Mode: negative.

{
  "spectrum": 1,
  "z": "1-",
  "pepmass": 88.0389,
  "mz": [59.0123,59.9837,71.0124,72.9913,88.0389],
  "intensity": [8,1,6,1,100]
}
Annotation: Ion formula C3H6NO2-; adduct and structure open. May be an in-source fragment. It comes off at 666 s. Energy setting: 30.
Peaks:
59.0123 C2H3O2- (CH3N lost)
71.0124 C3H3O2- (NH3 lost)
88.0389 C3H6NO2- precursor

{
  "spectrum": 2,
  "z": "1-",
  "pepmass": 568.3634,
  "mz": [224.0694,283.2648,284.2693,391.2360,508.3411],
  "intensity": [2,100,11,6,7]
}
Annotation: Lipid LPC 18:0 (C26H54NO7P, [M+HCOO]-); chains and positions are not fixed. It comes off at 737 s. Energy setting: 30.
Peaks:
283.2648 C18H35O2-

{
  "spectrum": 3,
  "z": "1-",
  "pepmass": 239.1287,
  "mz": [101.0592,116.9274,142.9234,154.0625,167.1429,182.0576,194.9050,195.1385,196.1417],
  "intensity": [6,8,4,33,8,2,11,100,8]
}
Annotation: C13H19O4-; most likely C13H20O4 as [M-H]-. No structure assigned. It comes off at 746 s. Energy setting: 30.
Peaks:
101.0592 C5H9O2- (C8H10O2 lost)
167.1429 C11H19O- (C2O3 lost)
195.1385 C12H19O2- (CO2 lost)
Structure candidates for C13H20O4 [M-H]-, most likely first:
0.07 CC(C)CC(=O)C1=C(O)C(CC(C)C)OC1=O
0.07 CC(C)(C)C(=O)C1(O)OC(=O)C=C1C(C)(C)C (in silico)
0.86 something else

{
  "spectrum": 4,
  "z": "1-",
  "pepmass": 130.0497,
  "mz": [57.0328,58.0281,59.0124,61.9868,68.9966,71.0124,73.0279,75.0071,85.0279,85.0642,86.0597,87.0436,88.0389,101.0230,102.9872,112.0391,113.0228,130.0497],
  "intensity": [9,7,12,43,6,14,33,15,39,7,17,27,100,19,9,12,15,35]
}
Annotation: Ion formula C5H8NO3-; adduct and structure open. It comes off at 640 s. Energy setting: 30.
Peaks:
57.0328 C3H5O- (C2H3NO2 lost)
58.0281 C2H4NO- (C3H4O2 lost)
59.0124 C2H3O2- (C3H5NO lost)
68.9966 C3HO2- (C2H7NO lost)
71.0124 C3H3O2- (C2H5NO lost)
73.0279 C3H5O2- (C2H3NO lost)
75.0071 C2H3O3- (C3H5N lost)
85.0279 C4H5O2- (CH3NO lost)
86.0597 C4H8NO- (CO2 lost)
87.0436 C4H7O2- (HNCO lost)
88.0389 C3H6NO2- (C2H2O lost)
101.0230 C4H5O3- (CH3N lost)
112.0391 C5H6NO2- (H2O lost)
113.0228 C5H5O3- (NH3 lost)
130.0497 C5H8NO3- precursor

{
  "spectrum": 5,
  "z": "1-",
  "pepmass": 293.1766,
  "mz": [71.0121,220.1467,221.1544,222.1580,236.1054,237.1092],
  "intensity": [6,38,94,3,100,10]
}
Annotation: C17H25O4-; most likely C17H26O4 as [M-H]-. No structure assigned. It comes off at 666 s. Energy setting: 30.
Peaks:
71.0121 C3H3O2-
221.1544 C14H21O2- (C3H4O2 lost)
Structure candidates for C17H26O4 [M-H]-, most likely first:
0.37 CC(C)(C)C1=CC(O)(CCC(=O)O)C=C(C(C)(C)C)C1=O
0.04 CCOC(=O)C1=CC(O)(C(C)(C)C)C(=O)C(C(C)(C)C)=C1
0.04 (3,5-ditert-butyl-4-hydroxyphenyl) 3-hydroxypropanoate, CC(C)(C)c1cc(OC(=O)CCO)cc(C(C)(C)C)c1O
0.55 something else

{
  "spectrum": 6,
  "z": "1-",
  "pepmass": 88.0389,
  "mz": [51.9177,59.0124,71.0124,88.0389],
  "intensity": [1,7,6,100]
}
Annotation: Ion formula C3H6NO2-; adduct and structure open. May be an in-source fragment. It comes off at 713 s. Energy setting: 30.
Peaks:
59.0124 C2H3O2- (CH3N lost)
71.0124 C3H3O2- (NH3 lost)
88.0389 C3H6NO2- precursor

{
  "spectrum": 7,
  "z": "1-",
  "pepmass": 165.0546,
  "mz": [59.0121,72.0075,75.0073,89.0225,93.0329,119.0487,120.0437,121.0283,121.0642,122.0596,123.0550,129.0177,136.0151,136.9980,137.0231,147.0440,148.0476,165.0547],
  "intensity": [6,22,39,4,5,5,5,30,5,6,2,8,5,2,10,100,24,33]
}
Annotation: Ion formula C9H9O3-; adduct and structure open. It comes off at 693 s. Energy setting: 30.
Peaks:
59.0121 C2H3O2- (C7H6O lost)
75.0073 C2H3O3- (C7H6 lost)
89.0225 C3H5O3- (C6H4 lost)
93.0329 C6H5O- (C3H4O2 lost)
119.0487 C8H7O- (CH2O2 lost)
121.0283 C7H5O2- (C2H4O lost)
121.0642 C8H9O- (CO2 lost)
137.0231 C7H5O3- (C2H4 lost)
147.0440 C9H7O2- (H2O lost)
165.0547 C9H9O3- precursor

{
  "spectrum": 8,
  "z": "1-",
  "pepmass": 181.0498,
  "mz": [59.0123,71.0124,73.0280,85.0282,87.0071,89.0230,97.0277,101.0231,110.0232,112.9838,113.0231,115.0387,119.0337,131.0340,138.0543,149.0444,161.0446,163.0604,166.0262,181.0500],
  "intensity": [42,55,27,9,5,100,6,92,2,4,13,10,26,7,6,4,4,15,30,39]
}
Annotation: Ion formula C9H9O4-; adduct and structure open. It comes off at 679 s. Energy setting: 30.
Peaks:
59.0123 C2H3O2- (C7H6O2 lost)
71.0124 C3H3O2- (C6H6O2 lost)
73.0280 C3H5O2- (C6H4O2 lost)
85.0282 C4H5O2- (C5H4O2 lost)
87.0071 C3H3O3- (C6H6O lost)
89.0230 C3H5O3- (C6H4O lost)
97.0277 C5H5O2- (C4H4O2 lost)
101.0231 C4H5O3- (C5H4O lost)
113.0231 C5H5O3- (C4H4O lost)
115.0387 C5H7O3- (C4H2O lost)
131.0340 C5H7O4- (C4H2 lost)
181.0500 C9H9O4- precursor

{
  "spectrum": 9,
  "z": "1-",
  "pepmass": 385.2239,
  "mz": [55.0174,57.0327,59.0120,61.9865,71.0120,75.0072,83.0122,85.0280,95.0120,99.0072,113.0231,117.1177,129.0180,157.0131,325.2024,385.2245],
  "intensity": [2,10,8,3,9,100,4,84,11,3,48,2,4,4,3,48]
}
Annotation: C20H33O7-; most likely C20H34O7 as [M-H]-. No structure assigned. It comes off at 691 s. Energy setting: 30.
Peaks:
57.0327 C3H5O-
59.0120 C2H3O2-
71.0120 C3H3O2-
75.0072 C2H3O3-
85.0280 C4H5O2-
95.0120 C5H3O2-
113.0231 C5H5O3-
129.0180 C5H5O4-
157.0131 C6H5O5-

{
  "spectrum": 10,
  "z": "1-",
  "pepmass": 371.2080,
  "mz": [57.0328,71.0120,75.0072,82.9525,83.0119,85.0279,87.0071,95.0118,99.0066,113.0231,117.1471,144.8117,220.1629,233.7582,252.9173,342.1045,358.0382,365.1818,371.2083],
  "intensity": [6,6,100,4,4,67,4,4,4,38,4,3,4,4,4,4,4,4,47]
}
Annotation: Ion formula C19H31O7-; adduct and structure open. It comes off at 645 s. Energy setting: 30.
Peaks:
57.0328 C3H5O-
71.0120 C3H3O2-
75.0072 C2H3O3-
83.0119 C4H3O2-
85.0279 C4H5O2-
87.0071 C3H3O3-
95.0118 C5H3O2-
113.0231 C5H5O3-
371.2083 C19H31O7- precursor

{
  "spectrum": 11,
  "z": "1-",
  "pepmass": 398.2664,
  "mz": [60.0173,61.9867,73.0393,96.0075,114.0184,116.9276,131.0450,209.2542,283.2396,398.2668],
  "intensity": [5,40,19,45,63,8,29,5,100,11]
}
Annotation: Ion formula C20H36N3O5-; adduct and structure open. It comes off at 745 s. Energy setting: 30.
Peaks:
73.0393 C2H5N2O-
96.0075 C4H2NO2-
114.0184 C4H4NO3-
131.0450 C4H7N2O3-
283.2396 C16H31N2O2- (C4H5NO3 lost)
398.2668 C20H36N3O5- precursor

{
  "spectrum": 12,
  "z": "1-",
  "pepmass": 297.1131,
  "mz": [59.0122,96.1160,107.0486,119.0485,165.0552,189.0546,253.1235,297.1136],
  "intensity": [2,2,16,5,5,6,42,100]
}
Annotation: C18H18O4, seen as [M-H]-. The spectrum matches Enterolactone, c1c(O)cccc1CC1C(=O)OCC1Cc1cccc(O)c1 (MSI level 2). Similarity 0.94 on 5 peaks. It comes off at 710 s. Energy setting: 30.
Peaks:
107.0486 C7H7O- (*Cc1cccc(O)c1)
119.0485 C8H7O- (C10H10O3 lost)
165.0552 C9H9O3- (C9H8O lost)
189.0546 C11H9O3- (C7H8O lost)
253.1235 C17H17O2- (CO2 lost)
297.1136 C18H17O4- precursor

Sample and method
Organism or sample type: Mus musculus
Acquired on: Thermo Q Exactive Orbitrap
Preparation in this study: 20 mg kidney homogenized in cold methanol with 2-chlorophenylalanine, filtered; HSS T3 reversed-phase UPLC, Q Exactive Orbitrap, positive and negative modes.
Time: day 21 after surgery
Method: negative mode
Material: kidney
Strain: C57BL/6
Treatment: unilateral ischemia-reperfusion (UIR)
Project: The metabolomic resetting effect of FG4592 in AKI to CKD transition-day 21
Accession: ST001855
